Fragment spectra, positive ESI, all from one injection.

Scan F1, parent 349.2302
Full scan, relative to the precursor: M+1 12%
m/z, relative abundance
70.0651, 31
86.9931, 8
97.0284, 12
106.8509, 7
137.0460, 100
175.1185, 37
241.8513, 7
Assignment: Fragment formulas: 175.1185 C6H15N4O2+, 137.0460 C5H5N4O+, 70.0651 C4H8N+. Ion formula C12H29N8O4+; adduct and structure open. It comes off at 13.1 min. CE 50.
Candidates for C6H14N4O2 [2M+H]+, with the chance of each: Arginine, NC(N)=NCCCC(N)C(=O)O (0.30); other (0.70)

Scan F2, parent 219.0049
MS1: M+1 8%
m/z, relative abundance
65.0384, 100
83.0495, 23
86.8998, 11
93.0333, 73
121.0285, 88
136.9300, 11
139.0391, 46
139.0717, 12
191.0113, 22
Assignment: Assigned ions: 139.0391 C7H7O3+, 121.0285 C7H5O2+, 93.0333 C6H5O+, 83.0495 C5H7O+, 65.0384 C5H5+. Ion formula C7H8O6P+; adduct and structure open. It comes off at 13.7 min. CE 50.

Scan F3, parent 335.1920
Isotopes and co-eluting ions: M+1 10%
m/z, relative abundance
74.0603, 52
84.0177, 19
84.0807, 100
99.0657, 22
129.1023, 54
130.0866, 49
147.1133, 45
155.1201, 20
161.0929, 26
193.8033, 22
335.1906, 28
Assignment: Main product ions: 161.0929 C6H13N2O3+, 147.1133 C6H15N2O2+, 130.0866 C6H12NO2+, 129.1023 C6H13N2O+, 84.0807 C5H10N+, 74.0603 C3H8NO+. Likely formula C13H26N4O6 ([M+H]+, ion C13H27N4O6+). It comes off at 13.9 min. CE 50.
Candidates for C13H26N4O6 [M+H]+, with the chance of each: Thr-Ser-Lys, CC(O)C(N)C(=O)NC(CO)C(=O)NC(CCCCN)C(=O)O (0.46); other (0.54)

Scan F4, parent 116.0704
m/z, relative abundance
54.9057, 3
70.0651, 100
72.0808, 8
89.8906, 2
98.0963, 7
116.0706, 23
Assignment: Main product ions: 72.0808 C4H10N+, 70.0651 C4H8N+. Ion formula C5H10NO2+; adduct and structure open. Class: Carboxylic acids and derivatives. May be an in-source fragment. It comes off at 13.1 min. CE 50.

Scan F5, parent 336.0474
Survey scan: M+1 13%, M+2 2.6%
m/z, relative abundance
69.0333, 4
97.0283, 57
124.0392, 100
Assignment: [M+H]+ of C11H14NO9P: nicotinate mononucleotide, O=C([O-])c1ccc[n+](C2OC(COP(=O)(O)O)C(O)C2O)c1. Class: Pyrimidine nucleotides. It comes off at 13.4 min. CE 50.
Candidates for C11H14NO9P [M+H]+, with the chance of each: nicotinate mononucleotide, O=C([O-])c1ccc[n+](C2OC(COP(=O)(O)O)C(O)C2O)c1 (0.95); other (0.05)

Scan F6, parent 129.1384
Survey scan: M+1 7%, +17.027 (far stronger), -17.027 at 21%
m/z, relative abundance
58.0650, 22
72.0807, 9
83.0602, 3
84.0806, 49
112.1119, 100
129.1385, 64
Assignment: Fragment formulas: 112.1119 C7H14N+, 84.0806 C5H10N+, 72.0807 C4H10N+, 58.0650 C3H8N+. Ion formula C7H17N2+; adduct and structure open. Class: Organonitrogen compounds. May be an in-source fragment. It comes off at 13.7 min. CE 50.

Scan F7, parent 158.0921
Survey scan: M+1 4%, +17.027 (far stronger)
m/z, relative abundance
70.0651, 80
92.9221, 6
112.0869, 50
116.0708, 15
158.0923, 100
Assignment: Peaks explained: 116.0708 C5H10NO2+, 112.0869 C5H10N3+, 70.0651 C4H8N+. Likely formula C6H11N3O2 ([M+H]+, ion C6H12N3O2+). It comes off at 13.0 min. CE 50.
Candidates for C6H11N3O2 [M+H]+, with the chance of each: 2-amino-5-(cyanoamino)pentanoic acid, N#CNCCCC(N)C(=O)O (0.30); NC1=NCCCC(C(=O)O)N1 (0.23); 2-amino-2-(propyliminomethylimino)acetic acid, CCCN=CN=C(N)C(=O)O (0.04); other (0.43)

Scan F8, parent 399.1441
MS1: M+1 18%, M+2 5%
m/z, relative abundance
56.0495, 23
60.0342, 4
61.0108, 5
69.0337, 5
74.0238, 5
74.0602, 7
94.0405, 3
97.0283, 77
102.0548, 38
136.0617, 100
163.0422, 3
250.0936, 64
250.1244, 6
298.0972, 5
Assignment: Characteristic ions: 136.0617 protonated adenine. Putatively S-adenosyl-L-methionine (C15H22N6O5S, [M+H]+): C1(O)C(C[S+](C)CCC(N)C(=O)[O-])OC(n2cnc3c(N)ncnc32)C1O. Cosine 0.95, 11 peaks. It comes off at 13.0 min. CE 50.

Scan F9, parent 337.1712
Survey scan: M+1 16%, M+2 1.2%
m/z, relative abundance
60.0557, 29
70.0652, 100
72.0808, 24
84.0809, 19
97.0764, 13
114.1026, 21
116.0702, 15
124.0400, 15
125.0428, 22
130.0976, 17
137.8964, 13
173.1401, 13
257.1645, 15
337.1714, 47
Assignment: Likely formula C12H24N4O7 ([M+H]+, ion C12H25N4O7+). It comes off at 13.7 min. CE 50.
Candidates for C12H24N4O7 [M+H]+, with the chance of each: NC(N)=NCCCC(NCC(=O)C(O)C(O)C(O)CO)C(=O)O (0.04); N2-Fructopyranosylarginine, N=C(N)NCCCC(NCC1(O)OCC(O)C(O)C1O)C(=O)O (0.04); NC(N)=NCCCC(N)C(=O)OCC1OC(O)C(O)C(O)C1O (0.04); other (0.88)

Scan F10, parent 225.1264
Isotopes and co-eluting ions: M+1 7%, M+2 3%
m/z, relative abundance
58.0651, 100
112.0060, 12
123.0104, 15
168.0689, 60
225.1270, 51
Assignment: Assigned ions: 168.0689 C5H14NO3S+, 123.0104 C3H7O3S+, 112.0060 CH6NO3S+, 58.0651 C3H8N+. Ion formula C8H21N2O3S+; adduct and structure open. It comes off at 13.4 min. CE 50.
Candidates for C8H21N2O3S [M]+, with the chance of each: 3-aminopropyl-dimethyl-(3-sulfopropyl)azanium, C[N+](C)(CCCN)CCCS(=O)(=O)O (0.30); other (0.70)

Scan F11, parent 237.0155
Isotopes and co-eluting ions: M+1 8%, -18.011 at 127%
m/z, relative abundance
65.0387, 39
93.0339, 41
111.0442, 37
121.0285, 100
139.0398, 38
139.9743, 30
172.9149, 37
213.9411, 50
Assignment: Peaks explained: 139.0398 C7H7O3+, 121.0285 C7H5O2+, 111.0442 C6H7O2+, 93.0339 C6H5O+, 65.0387 C5H5+. Ion formula C7H10O7P+; adduct and structure open. It comes off at 13.7 min. CE 50.
Candidates, with the chance of each: shikimate-3-phosphate, O=C(O)C1=CC(OP(=O)(O)O)C(O)C(O)C1 as [M+H-H2O]+ (0.24); O=C1C=C(COP(=O)(O)O)C(O)C2OC12 as [M+H]+ (in silico) (0.05); other (0.71)

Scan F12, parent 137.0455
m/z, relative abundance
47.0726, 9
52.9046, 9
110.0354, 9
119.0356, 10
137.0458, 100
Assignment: Assigned ions: 119.0356 C5H3N4+, 110.0354 C4H4N3O+. Ion formula C5H5N4O+; adduct and structure open. May be an in-source fragment. It comes off at 13.3 min. CE 50.

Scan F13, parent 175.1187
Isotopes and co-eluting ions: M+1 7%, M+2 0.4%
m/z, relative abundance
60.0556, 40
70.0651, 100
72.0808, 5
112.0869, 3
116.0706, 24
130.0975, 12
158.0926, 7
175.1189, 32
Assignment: The precursor loses H3N (ammonia) to 158.0926. Putatively Arginine (C6H14N4O2, [M+H]+): N=C(N)NCCCC(N)C(=O)O. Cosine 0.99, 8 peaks. It comes off at 13.1 min. CE 50.

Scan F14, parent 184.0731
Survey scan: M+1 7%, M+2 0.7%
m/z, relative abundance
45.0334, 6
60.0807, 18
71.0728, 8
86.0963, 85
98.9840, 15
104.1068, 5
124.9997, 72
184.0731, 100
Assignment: Main product ions: 124.9997 C2H6O4P+, 98.9840 H4O4P+, 86.0963 C5H12N+, 60.0807 C3H10N+. Ion formula C5H15NO4P+; adduct and structure open. May be an in-source fragment. It comes off at 13.6 min. CE 50.

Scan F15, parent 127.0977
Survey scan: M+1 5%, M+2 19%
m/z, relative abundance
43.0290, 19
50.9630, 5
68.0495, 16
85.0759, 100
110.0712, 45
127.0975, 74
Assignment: Peaks explained: 110.0712 C5H8N3+, 85.0759 C4H9N2+. Likely formula C5H10N4 ([M+H]+, ion C5H11N4+). It comes off at 13.2 min. CE 50.
Candidates for C5H10N4 [M+H]+, with the chance of each: 2-(3-cyanopropyl)guanidine, N#CCCCN=C(N)N (0.49); 5,6-dihydro-1H-pyridazine-2-carboximidamide, N=C(N)N1C=CCCN1 (0.04); other (0.47)

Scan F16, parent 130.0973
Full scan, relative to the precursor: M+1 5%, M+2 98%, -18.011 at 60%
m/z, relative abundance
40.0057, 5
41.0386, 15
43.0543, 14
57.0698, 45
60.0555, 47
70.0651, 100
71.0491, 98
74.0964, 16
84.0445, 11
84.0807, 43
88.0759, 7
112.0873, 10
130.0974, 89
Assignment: Assigned ions: 71.0491 C4H7O+, 70.0651 C4H8N+. Ion formula C5H12N3O+; adduct and structure open. May be an in-source fragment. It comes off at 13.1 min. CE 50.

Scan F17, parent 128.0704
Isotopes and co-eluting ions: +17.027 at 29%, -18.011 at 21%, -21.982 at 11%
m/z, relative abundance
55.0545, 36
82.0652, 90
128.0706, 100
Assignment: Peaks explained: 82.0652 C5H8N+, 55.0545 C4H7+. Ion formula C6H10NO2+; adduct and structure open. It comes off at 12.9 min. CE 50.
Candidates, with the chance of each: O=C(O)C1=NCCCC1 as [M+H]+ (0.31); Isoguvacine, O=C(O)C1=CCNCC1 as [M+H]+ (0.07); O=C(O)C1CCC(O)CN1 as [M+H-H2O]+ (0.04); 4-Methylene-proline, C=C1CNC(C(=O)O)C1 as [M+H]+ (0.04); other (0.54)

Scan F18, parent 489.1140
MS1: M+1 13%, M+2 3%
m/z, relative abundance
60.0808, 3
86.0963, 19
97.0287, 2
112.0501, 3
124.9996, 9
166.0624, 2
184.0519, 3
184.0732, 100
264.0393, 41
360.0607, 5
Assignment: Peaks explained: 184.0732 C5H15NO4P+, 86.0963 C5H12N+. Putatively Citicoline (C14H27N4O11P2, [M]+): C1(O)C(O)C(COP(=O)(O)OP(=O)(O)OCC[N+](C)(C)C)OC1n1ccc(N)nc1=O. It comes off at 13.6 min. CE 50.

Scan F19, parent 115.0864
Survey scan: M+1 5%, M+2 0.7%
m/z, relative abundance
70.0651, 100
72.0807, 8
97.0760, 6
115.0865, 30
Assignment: Fragments: 97.0760 C5H9N2+, 72.0807 C4H10N+, 70.0651 C4H8N+. Ion formula C5H11N2O+; adduct and structure open. It comes off at 13.7 min. CE 50.
Candidates, with the chance of each: 3-aminopiperidin-2-one, NC1CCCNC1=O as [M+H]+ (0.34); Ornithine, NCCCC(N)C(=O)O as [M+H-H2O]+ (0.28); prolinamide, NC(=O)C1CCCN1 as [M+H]+ (0.07); other (0.31)

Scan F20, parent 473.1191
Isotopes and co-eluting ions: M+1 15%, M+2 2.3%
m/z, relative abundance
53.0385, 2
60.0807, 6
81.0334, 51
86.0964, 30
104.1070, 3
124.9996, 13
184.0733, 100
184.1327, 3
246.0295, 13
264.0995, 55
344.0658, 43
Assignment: Peaks explained: 264.0995 C10H19NO5P+, 184.0733 C5H15NO4P+. Likely formula C14H26N4O10P2 ([M+H]+, ion C14H27N4O10P2+). It comes off at 13.0 min. CE 50.
Candidates for C14H26N4O10P2 [M+H]+, with the chance of each: C[N+](C)(C)CCOP(=O)(O)OP(=O)([O-])OCC1OC(n2ccc(N)nc2=O)CC1O (0.31); other (0.69)

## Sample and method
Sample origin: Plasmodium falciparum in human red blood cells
Acquired on: Thermo Orbitrap Exploris 240
Time: 12 h
Dose: 41 µM
Strain: PfD7-GFP
Material: red blood cells
Health: infected
This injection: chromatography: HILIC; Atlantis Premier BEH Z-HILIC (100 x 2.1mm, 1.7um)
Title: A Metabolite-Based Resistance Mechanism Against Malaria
